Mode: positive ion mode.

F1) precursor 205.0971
peak 115.0532 / 0.08 C9H7+ (C2H6N2O2 lost),
peak 118.0653 / 0.12 C8H8N+ (C3H5NO2 lost),
peak 132.0767 / 0.14,
peak 140.0485 / 0.04,
peak 141.0191 / 0.03,
peak 142.0653 / 0.14 C10H8N+ (CH5NO2 lost),
peak 143.0723 / 0.16 C10H9N+•,
peak 144.0821 / 0.20,
peak 146.0603 / 0.59 C9H8NO+ (C2H5NO lost),
peak 148.0660 / 0.04,
peak 155.0606 / 0.03,
peak 156.0667 / 0.04,
peak 159.0923 / 0.12,
peak 170.0577 / 0.03,
peak 183.0151 / 0.03,
peak 184.1229 / 0.04,
peak 188.0700 / 1.00 C11H10NO2+ (NH3 lost),
peak 189.0764 / 0.06
ID: [M+H]+ of Tryptophan (C11H12N2O2); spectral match. NC(Cc1c[nH]c2ccccc12)C(=O)O. Belongs to Organoheterocyclic compounds > Indoles and derivatives. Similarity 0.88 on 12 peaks. Elutes at 75 s.

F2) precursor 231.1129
peak 114.0655 / 0.04,
peak 118.0611 / 0.03,
peak 130.0654 / 0.13 C9H8N+ indolylmethyl (quinolinium),
peak 143.0730 / 0.16 C10H9N+•,
peak 144.0799 / 0.07 C10H10N+ (C3H5NO2 lost),
peak 146.0600 / 0.04 C9H8NO+ (C4H7NO lost),
peak 154.0649 / 0.06 C11H8N+ (C2H7NO2 lost),
peak 155.0706 / 0.03,
peak 156.0819 / 0.04,
peak 157.0878 / 0.07,
peak 158.0958 / 1.00 C11H12N+ (C2H3NO2 lost),
peak 159.1003 / 0.05,
peak 167.0719 / 0.04,
peak 168.0807 / 0.18 C12H10N+ (CH5NO2 lost),
peak 169.0859 / 0.04,
peak 188.0703 / 0.23 C11H10NO2+ (C2H5N lost),
peak 214.0858 / 0.41 C13H12NO2+ (NH3 lost),
peak 231.1129 / 0.47 precursor
ID: C13H14N2O2, seen as [M+H]+. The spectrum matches Tetrahydroharman-3-carboxylic acid, CC1NC(C(=O)O)Cc2c1[nH]c1ccccc21 (MSI level 2). (Harmala alkaloids). Elutes at 135 s.

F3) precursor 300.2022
peak 89.0586 / 0.37 C4H9O2+,
peak 90.0635 / 0.04,
peak 133.0852 / 0.58 C6H13O3+,
peak 134.0875 / 0.07,
peak 153.0653 / 0.03,
peak 169.0303 / 0.03,
peak 177.1109 / 0.29,
peak 195.1242 / 0.07,
peak 219.0926 / 0.03,
peak 221.1405 / 0.03,
peak 239.1479 / 0.04 C10H23O6+ (C2H7NO lost),
peak 243.1572 / 0.03,
peak 255.0747 / 0.03,
peak 255.1391 / 0.03,
peak 257.2578 / 0.03,
peak 281.0833 / 0.03,
peak 283.1744 / 1.00 C12H27O7+ (NH3 lost),
peak 284.1766 / 0.14
ID: Hexaethylene glycol, OCCOCCOCCOCCOCCOCCO; C12H26O7, [M+NH4]+. No standard was run. Class: Organooxygen compounds. Elutes at 134 s.
Chance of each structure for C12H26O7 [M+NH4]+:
Hexaethylene glycol, OCCOCCOCCOCCOCCOCCO, p=91%
not listed, p=9%

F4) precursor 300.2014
peak 87.0438 / 0.03,
peak 89.0590 / 0.74 C4H9O2+,
peak 90.0626 / 0.04,
peak 103.0373 / 0.03,
peak 107.0673 / 0.04,
peak 131.0683 / 0.04,
peak 133.0857 / 0.46 C6H13O3+,
peak 136.0804 / 0.03,
peak 151.1001 / 0.04,
peak 157.1329 / 0.06,
peak 177.1127 / 0.28,
peak 178.1184 / 0.06,
peak 195.1242 / 0.06,
peak 239.1463 / 0.10,
peak 257.2461 / 0.06,
peak 280.0629 / 0.03,
peak 283.1745 / 1.00 C12H27O7+ (NH3 lost),
peak 284.1798 / 0.13
ID: Hexaethylene glycol, OCCOCCOCCOCCOCCOCCO; C12H26O7, [M+NH4]+. No standard was run. Class: Organooxygen compounds. Elutes at 135 s.
Chance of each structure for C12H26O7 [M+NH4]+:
Hexaethylene glycol, OCCOCCOCCOCCOCCOCCO, p=90%
not listed, p=10%

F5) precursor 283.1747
peak 84.0776 / 0.03,
peak 85.0542 / 0.03,
peak 87.0442 / 0.06 C4H7O2+,
peak 89.0591 / 1.00 C4H9O2+,
peak 103.0404 / 0.03,
peak 105.0405 / 0.03,
peak 107.0675 / 0.04,
peak 115.0380 / 0.09 C5H7O3+,
peak 133.0852 / 0.80 C6H13O3+,
peak 134.0898 / 0.10,
peak 177.1110 / 0.26 C8H17O4+,
peak 185.0095 / 0.04,
peak 188.0784 / 0.05,
peak 195.1246 / 0.10,
peak 239.1492 / 0.04,
peak 241.0240 / 0.03,
peak 267.1789 / 0.04,
peak 283.1757 / 0.44 precursor
ID: Hexaethylene glycol, OCCOCCOCCOCCOCCOCCO; C12H26O7, [M+H]+. No standard was run. Class: Organooxygen compounds. Elutes at 132 s.
Chance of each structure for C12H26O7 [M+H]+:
Hexaethylene glycol, OCCOCCOCCOCCOCCOCCO, p=91%
not listed, p=9%

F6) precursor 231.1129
peak 86.0969 / 0.03,
peak 102.0536 / 0.03 C4H8NO2+,
peak 114.0631 / 0.04,
peak 130.0662 / 0.10,
peak 143.0732 / 0.14 C10H9N+•,
peak 144.0830 / 0.04,
peak 146.0596 / 0.06 C9H8NO+ (C4H7NO lost),
peak 154.0676 / 0.05,
peak 156.0798 / 0.07,
peak 157.0885 / 0.06,
peak 158.0963 / 1.00 C11H12N+ (C2H3NO2 lost),
peak 159.0983 / 0.07,
peak 167.0706 / 0.03,
peak 168.0821 / 0.22,
peak 187.1222 / 0.03 C12H15N2+ (CO2 lost),
peak 188.0697 / 0.24 C11H10NO2+ (C2H5N lost),
peak 214.0855 / 0.33 C13H12NO2+ (NH3 lost),
peak 231.1120 / 0.34 precursor
ID: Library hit: Tetrahydroharman-3-carboxylic acid; C13H14N2O2; [M+H]+; CC1NC(C(=O)O)Cc2c1[nH]c1ccccc21. Compound class: Harmala alkaloids. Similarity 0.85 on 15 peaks. Elutes at 133 s.

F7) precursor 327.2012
peak 89.0584 / 0.91 C4H9O2+,
peak 90.0617 / 0.09,
peak 133.0852 / 1.00 C6H13O3+,
peak 134.0895 / 0.17,
peak 161.0015 / 0.08,
peak 162.0117 / 0.13,
peak 177.1119 / 0.35 C8H17O4+,
peak 233.0340 / 0.30,
peak 234.0354 / 0.07,
peak 239.1444 / 0.09,
peak 262.0373 / 0.11,
peak 263.9989 / 0.08,
peak 276.0031 / 0.08,
peak 279.9989 / 0.12,
peak 285.2780 / 0.14,
peak 295.0215 / 0.08,
peak 308.0256 / 0.32,
peak 327.2044 / 0.34
ID: heptaethylene glycol, OCCOCCOCCOCCOCCOCCOCCO; C14H30O8, [M+H]+. No standard was run. Class: Organooxygen compounds. Elutes at 135 s.
Chance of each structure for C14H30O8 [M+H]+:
heptaethylene glycol, OCCOCCOCCOCCOCCOCCOCCO, p=100%
not listed, p=0%

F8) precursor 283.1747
peak 87.0434 / 0.07 C4H7O2+,
peak 89.0586 / 1.00 C4H9O2+,
peak 90.0626 / 0.08,
peak 107.0696 / 0.04,
peak 133.0855 / 0.74 C6H13O3+,
peak 134.0883 / 0.07,
peak 177.1116 / 0.19 C8H17O4+,
peak 195.1208 / 0.05,
peak 239.1476 / 0.02 C10H23O6+ (C2H4O lost),
peak 283.1725 / 0.36 precursor
ID: Neutral formula C12H26O7 ([M+H]+); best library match Hexaethylene glycol, SMILES OCCOCCOCCOCCOCCOCCO. No standard was run, so an isomer is possible. Compound class: Organic oxygen compounds / Organooxygen compounds. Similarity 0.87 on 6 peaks. Possibly an in-source product of F3. Elutes at 136 s.

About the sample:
Organism or sample type: Homo sapiens
Mass spectrometer: maXis
Study design: Fecal samples from American Gut Project participants, a subset chosen for high or low plant consumption.
Preparation in this study: Fecal samples extracted with ethanol; C18 reversed-phase UPLC on a Bruker maXis Impact, positive-mode LC-MS/MS.
Extract: ethanol
Method: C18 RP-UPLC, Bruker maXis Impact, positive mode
Material: feces
Dataset: AGP high/low plant consumption subset
Accession: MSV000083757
